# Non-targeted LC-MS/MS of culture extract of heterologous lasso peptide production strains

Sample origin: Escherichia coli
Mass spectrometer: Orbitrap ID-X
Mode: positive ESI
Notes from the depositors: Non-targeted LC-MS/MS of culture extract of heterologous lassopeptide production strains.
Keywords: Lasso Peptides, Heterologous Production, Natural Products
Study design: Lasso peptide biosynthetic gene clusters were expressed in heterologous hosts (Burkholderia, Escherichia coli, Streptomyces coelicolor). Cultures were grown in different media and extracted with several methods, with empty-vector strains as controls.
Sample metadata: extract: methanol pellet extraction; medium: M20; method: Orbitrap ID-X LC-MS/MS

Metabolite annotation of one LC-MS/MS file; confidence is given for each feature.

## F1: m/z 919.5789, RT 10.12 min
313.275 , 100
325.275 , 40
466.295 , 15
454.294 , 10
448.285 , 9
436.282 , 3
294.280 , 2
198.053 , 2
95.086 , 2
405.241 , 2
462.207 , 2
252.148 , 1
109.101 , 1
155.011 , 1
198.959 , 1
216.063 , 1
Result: No confident match or formula.

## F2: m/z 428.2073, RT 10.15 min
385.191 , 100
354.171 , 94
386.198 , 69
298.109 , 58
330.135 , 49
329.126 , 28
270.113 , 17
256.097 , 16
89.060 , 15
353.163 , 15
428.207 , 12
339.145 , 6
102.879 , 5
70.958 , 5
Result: No confident match or formula.

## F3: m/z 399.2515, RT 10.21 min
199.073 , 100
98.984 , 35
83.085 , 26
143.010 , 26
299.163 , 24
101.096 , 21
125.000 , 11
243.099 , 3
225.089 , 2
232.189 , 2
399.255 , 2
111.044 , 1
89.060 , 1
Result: [M+H]+ of Tri(butoxyethyl)phosphate (C18H39O7P); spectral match. CCCCOCCOP(=O)(OCCOCCCC)OCCOCCCC.
Assigned peaks: 83.085: C6H11+; 98.984: H4O4P+; 101.096: C6H13O+ (*CCOCCCC); 125.000: C2H6O4P+; 143.010: C2H8O5P+; 199.073: C6H16O5P+; 225.089: C8H18O5P+; 243.099: C8H20O6P+; 299.163: C12H28O6P+ (*OP(=O)(OCCOCCCC)OCCOCCCC); 399.255: C18H40O7P+ precursor

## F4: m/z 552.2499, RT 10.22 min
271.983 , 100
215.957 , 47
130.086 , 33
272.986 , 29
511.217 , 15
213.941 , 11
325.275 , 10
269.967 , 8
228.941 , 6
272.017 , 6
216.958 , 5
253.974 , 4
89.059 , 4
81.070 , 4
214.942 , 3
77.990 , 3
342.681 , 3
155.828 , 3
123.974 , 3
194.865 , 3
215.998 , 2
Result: No confident match or formula.

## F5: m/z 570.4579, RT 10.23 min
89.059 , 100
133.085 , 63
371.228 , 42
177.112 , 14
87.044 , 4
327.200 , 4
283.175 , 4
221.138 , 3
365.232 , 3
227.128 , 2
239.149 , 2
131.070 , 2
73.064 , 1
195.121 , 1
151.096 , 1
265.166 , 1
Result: Likely formula C29H60O9 ([M+NH4]+, ion C29H64NO9+).
Assigned peaks: 87.044: C4H7O2+; 89.059: C4H9O2+; 133.085: C6H13O3+; 177.112: C8H17O4+; 327.200: C14H31O8+; 371.228: C16H35O9+
Chance of each structure for C29H60O9 [M+NH4]+: CCCCCCCCCCCC(C)OCCOCCOCCOCCOCCOCCOCCOCCO: 0.26; CCCCCCCCCCCCCOCCOCCOCCOCCOCCOCCOCCOCCO: 0.14; CCCCCCCCCCC(CC)OCCOCCOCCOCCOCCOCCOCCOCCO (in silico): 0.04; CCCCCCC(CCCCCC)OCCOCCOCCOCCOCCOCCOCCOCCO (in silico): 0.03; none of these: 0.53

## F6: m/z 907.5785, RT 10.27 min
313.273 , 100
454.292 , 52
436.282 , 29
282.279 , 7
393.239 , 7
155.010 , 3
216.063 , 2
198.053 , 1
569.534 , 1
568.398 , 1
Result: Composition C42H89N2O14P2+; not identified further. Likely class: Glycerophospholipids.
Assigned peaks: 282.279: C18H36NO+; 313.273: C19H37O3+; 436.282: C21H43NO6P+; 454.292: C21H45NO7P+

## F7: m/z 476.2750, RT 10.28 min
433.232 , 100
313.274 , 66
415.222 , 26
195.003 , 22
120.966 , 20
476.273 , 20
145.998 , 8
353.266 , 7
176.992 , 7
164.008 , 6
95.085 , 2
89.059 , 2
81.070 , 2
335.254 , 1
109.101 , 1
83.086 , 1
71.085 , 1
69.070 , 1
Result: Lipid LPE 16:0 (C21H44NO7P, [M+Na]+), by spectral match.
Assigned peaks: 83.086: C6H11+; 145.998: C2H6NNaO3P+; 164.008: C2H8NNaO4P+; 176.992: C3H7NaO5P+; 195.003: C3H9NaO6P+; 313.274: C19H37O3+; 335.254: C19H36NaO3+; 353.266: C19H38NaO4+; 415.222: C19H37NaO6P+ loss of C2H7NO; 433.232: C19H39NaO7P+ loss of C2H5N; 476.273: C21H44NNaO7P+ precursor

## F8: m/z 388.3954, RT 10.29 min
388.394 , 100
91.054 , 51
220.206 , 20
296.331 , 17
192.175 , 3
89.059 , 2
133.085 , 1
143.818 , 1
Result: N-Benzyldimethylstearyl ammonium, CCCCCCCCCCCCCCCCCC[N+](C)(C)Cc1ccccc1 or a close isomer (C27H50N, [M]+).
Assigned peaks: 91.054: C7H7+; 192.175: C13H22N+; 220.206: C15H26N+; 296.331: C20H42N+ loss of C7H8; 388.394: C27H50N+ precursor
Chance of each structure for C27H50N [M]+: N-Benzyldimethylstearyl ammonium, CCCCCCCCCCCCCCCCCC[N+](C)(C)Cc1ccccc1: 0.95; none of these: 0.05
